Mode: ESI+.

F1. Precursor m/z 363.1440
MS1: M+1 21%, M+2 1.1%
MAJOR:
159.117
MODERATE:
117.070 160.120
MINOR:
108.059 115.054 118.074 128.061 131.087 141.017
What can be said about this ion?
Ion formula C19H23O7+; adduct and structure open. Retention 5.6 min. Collision energy 15.
Annotated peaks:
m/z 159.117 C12H15+
m/z 131.087 C10H11+
m/z 117.070 C9H9+
m/z 115.054 C9H7+

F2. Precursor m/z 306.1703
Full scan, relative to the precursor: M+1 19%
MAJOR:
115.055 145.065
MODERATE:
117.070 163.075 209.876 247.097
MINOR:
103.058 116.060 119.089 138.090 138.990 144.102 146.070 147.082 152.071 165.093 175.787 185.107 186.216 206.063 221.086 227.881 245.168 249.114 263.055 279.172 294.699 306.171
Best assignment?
Ion formula C17H24NO4+; adduct and structure open. Retention 5.8 min. Collision energy 15.
Annotated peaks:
m/z 306.171 C17H24NO4+ (precursor)
m/z 249.114 C14H17O4+
m/z 247.097 C14H15O4+
m/z 163.075 C10H11O2+
m/z 152.071 C8H10NO2+
m/z 145.065 C10H9O+
m/z 144.102 C7H14NO2+
m/z 117.070 C9H9+
m/z 115.055 C9H7+

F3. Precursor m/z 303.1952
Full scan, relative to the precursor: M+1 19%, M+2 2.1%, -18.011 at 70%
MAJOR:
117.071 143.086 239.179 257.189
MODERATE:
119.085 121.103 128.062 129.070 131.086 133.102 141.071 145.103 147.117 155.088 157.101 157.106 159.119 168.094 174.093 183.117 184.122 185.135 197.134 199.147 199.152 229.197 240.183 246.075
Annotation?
Ion formula C19H27O3+; adduct and structure open. Retention 6.0 min. Collision energy 15.
Annotated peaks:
m/z 257.189 C18H25O+
m/z 239.179 C18H23+
m/z 229.197 C17H25+
m/z 199.147 C15H19+
m/z 197.134 C15H17+
m/z 183.117 C14H15+
m/z 157.101 C12H13+
m/z 147.117 C11H15+
m/z 143.086 C11H11+
m/z 141.071 C11H9+
m/z 133.102 C10H13+
m/z 131.086 C10H11+
m/z 129.070 C10H9+
m/z 121.103 C9H13+
m/z 119.085 C9H11+
m/z 117.071 C9H9+

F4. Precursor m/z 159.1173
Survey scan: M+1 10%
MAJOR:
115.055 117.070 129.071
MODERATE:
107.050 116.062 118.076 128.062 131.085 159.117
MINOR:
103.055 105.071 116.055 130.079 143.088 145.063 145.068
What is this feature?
Ion formula C12H15+; adduct and structure open. Possibly formed in the source. Retention 6.2 min. Collision energy 15.
Annotated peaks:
m/z 159.117 C12H15+ (precursor)
m/z 131.085 C10H11+
m/z 129.071 C10H9+
m/z 117.070 C9H9+
m/z 115.055 C9H7+
m/z 105.071 C8H9+
m/z 103.055 C8H7+

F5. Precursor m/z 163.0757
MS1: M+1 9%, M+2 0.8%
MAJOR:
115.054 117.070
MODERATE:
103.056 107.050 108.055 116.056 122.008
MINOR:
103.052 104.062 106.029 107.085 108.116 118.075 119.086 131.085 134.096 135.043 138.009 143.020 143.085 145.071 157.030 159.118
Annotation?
Ion formula C10H11O2+; adduct and structure open. Possibly formed in the source. Retention 6.2 min. Collision energy 15.
Annotated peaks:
m/z 135.043 C8H7O2+
m/z 119.086 C9H11+
m/z 117.070 C9H9+
m/z 115.054 C9H7+
m/z 107.050 C7H7O+
m/z 103.056 C8H7+

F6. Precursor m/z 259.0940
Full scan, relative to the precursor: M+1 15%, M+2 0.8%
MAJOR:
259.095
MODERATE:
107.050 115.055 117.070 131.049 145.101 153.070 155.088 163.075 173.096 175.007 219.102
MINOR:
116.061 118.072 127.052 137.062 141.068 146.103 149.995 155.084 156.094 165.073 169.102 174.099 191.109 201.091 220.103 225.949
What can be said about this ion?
Ion formula C13H16NaO4+; adduct and structure open. Another ion of the same compound would help confirm this. Retention 6.4 min. Collision energy 15.
Annotated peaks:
m/z 259.095 C13H16NaO4+ (precursor)
m/z 219.102 C13H15O3+
m/z 201.091 C13H13O2+
m/z 191.109 C12H15O2+
m/z 173.096 C12H13O+
m/z 163.075 C10H11O2+
m/z 153.070 C12H9+
m/z 145.101 C11H13+
m/z 131.049 C9H7O+
m/z 117.070 C9H9+
m/z 115.055 C9H7+
m/z 107.050 C7H7O+

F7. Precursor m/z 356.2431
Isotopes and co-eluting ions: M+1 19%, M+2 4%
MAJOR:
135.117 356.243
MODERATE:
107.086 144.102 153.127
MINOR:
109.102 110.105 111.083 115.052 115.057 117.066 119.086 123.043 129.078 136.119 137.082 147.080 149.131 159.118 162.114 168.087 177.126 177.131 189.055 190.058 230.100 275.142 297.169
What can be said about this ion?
Ion formula C19H34NO5+; adduct and structure open. Another ion of the same compound would help confirm this. Retention 6.6 min. Collision energy 15.
Annotated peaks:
m/z 356.243 C19H34NO5+ (precursor)
m/z 297.169 C16H25O5+
m/z 189.055 C11H9O3+
m/z 168.087 C5H14NO5+
m/z 153.127 C10H17O+
m/z 144.102 C7H14NO2+
m/z 135.117 C10H15+
m/z 123.043 C7H7O2+
m/z 109.102 C8H13+
m/z 107.086 C8H11+

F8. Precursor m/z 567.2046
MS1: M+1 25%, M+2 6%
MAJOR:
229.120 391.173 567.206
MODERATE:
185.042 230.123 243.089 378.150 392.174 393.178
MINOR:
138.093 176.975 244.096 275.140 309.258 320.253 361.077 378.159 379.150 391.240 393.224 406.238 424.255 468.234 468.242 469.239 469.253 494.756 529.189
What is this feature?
C25H36NaO13+; most likely C25H36O13 as [M+Na]+. No structure assigned. Retention 6.7 min. Collision energy 15.
Annotated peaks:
m/z 567.206 C25H36NaO13+ (precursor)
m/z 391.173 C19H28NaO7+
m/z 229.120 C13H18NaO2+
m/z 185.042 C6H10NaO5+

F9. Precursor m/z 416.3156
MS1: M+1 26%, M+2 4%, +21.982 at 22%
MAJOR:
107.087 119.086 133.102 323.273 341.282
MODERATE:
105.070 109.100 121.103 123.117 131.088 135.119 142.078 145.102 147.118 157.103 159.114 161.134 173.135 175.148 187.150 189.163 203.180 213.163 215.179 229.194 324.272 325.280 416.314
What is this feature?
Ion formula C26H42NO3+; adduct and structure open. Likely class: Steroids and steroid derivatives. Retention 7.5 min. Collision energy 15.
Annotated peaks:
m/z 416.314 C26H42NO3+ (precursor)
m/z 341.282 C24H37O+
m/z 323.273 C24H35+
m/z 229.194 C17H25+
m/z 215.179 C16H23+
m/z 213.163 C16H21+
m/z 203.180 C15H23+
m/z 189.163 C14H21+
m/z 175.148 C13H19+
m/z 161.134 C12H17+
m/z 157.103 C12H13+
m/z 147.118 C11H15+
m/z 145.102 C11H13+
m/z 133.102 C10H13+
m/z 123.117 C9H15+
m/z 121.103 C9H13+
m/z 119.086 C9H11+
m/z 109.100 C8H13+
m/z 105.070 C8H9+

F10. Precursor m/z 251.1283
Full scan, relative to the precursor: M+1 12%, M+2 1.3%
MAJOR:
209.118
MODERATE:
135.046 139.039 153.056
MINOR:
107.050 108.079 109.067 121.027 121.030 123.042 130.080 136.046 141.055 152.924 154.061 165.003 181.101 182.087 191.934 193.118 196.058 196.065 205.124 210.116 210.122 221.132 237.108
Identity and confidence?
C14H19O4+; most likely C14H18O4 as [M+H]+. No structure assigned. Retention 7.7 min. Collision energy 15.
Annotated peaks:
m/z 209.118 C12H17O3+
m/z 205.124 C13H17O2+
m/z 153.056 C8H9O3+
m/z 139.039 C7H7O3+
m/z 135.046 C8H7O2+
m/z 121.030 C7H5O2+

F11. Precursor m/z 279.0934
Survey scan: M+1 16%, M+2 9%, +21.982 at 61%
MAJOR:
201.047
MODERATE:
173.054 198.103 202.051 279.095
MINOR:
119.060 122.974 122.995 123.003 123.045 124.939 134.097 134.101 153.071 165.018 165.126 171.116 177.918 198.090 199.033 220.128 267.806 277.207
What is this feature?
C18H15OP, seen as [M+H]+; assigned to Triphenylphosphine oxide, O=P(c1ccccc1)(c1ccccc1)c1ccccc1. Likely class: Benzene and substituted derivatives. Retention 8.3 min. Collision energy 15.
Annotated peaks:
m/z 279.095 C18H16OP+ (precursor)
m/z 201.047 C12H10OP+ from *P(=O)(c1ccccc1)c1ccccc1
m/z 199.033 C12H8OP+
Candidates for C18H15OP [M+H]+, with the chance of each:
92% Triphenylphosphine oxide, O=P(c1ccccc1)(c1ccccc1)c1ccccc1
8% not listed

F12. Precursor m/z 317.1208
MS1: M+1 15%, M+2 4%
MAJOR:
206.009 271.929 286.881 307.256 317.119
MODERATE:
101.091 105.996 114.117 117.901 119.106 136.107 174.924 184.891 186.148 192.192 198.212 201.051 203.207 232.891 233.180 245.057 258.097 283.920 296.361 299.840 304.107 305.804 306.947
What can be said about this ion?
Unassigned. Retention 10.2 min. Collision energy 15.

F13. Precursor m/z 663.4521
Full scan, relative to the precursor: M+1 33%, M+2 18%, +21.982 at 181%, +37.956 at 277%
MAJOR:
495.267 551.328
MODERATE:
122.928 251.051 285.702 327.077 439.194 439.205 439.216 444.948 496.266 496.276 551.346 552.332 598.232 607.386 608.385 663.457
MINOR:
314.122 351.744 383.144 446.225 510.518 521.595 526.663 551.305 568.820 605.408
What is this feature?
Ion formula C42H64O4P+; adduct and structure open. Likely class: Organic phosphoric acids and derivatives. Retention 11.3 min. Collision energy 15.
Annotated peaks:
m/z 663.457 C42H64O4P+ (precursor)
m/z 605.408 C39H58O3P+
m/z 551.328 C34H48O4P+
m/z 495.267 C30H40O4P+
m/z 439.205 C26H32O4P+
m/z 383.144 C22H24O4P+
m/z 327.077 C18H16O4P+
Candidates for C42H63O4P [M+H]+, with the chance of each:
43% Tris(2,4-di-tert-butylphenyl)phosphate, CC(C)(C)c1ccc(OP(=O)(Oc2ccc(C(C)(C)C)cc2C(C)(C)C)Oc2ccc(C(C)(C)C)cc2C(C)(C)C)c(C(C)(C)C)c1
7% tris(2,6-ditert-butylphenyl) phosphate, CC(C)(C)c1cccc(C(C)(C)C)c1OP(=O)(Oc1c(C(C)(C)C)cccc1C(C)(C)C)Oc1c(C(C)(C)C)cccc1C(C)(C)C
3% tris(2,5-ditert-butylphenyl) phosphate, CC(C)(C)c1ccc(C(C)(C)C)c(OP(=O)(Oc2cc(C(C)(C)C)ccc2C(C)(C)C)Oc2cc(C(C)(C)C)ccc2C(C)(C)C)c1
47% not listed

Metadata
MS platform: Waters SYNAPT G2-S
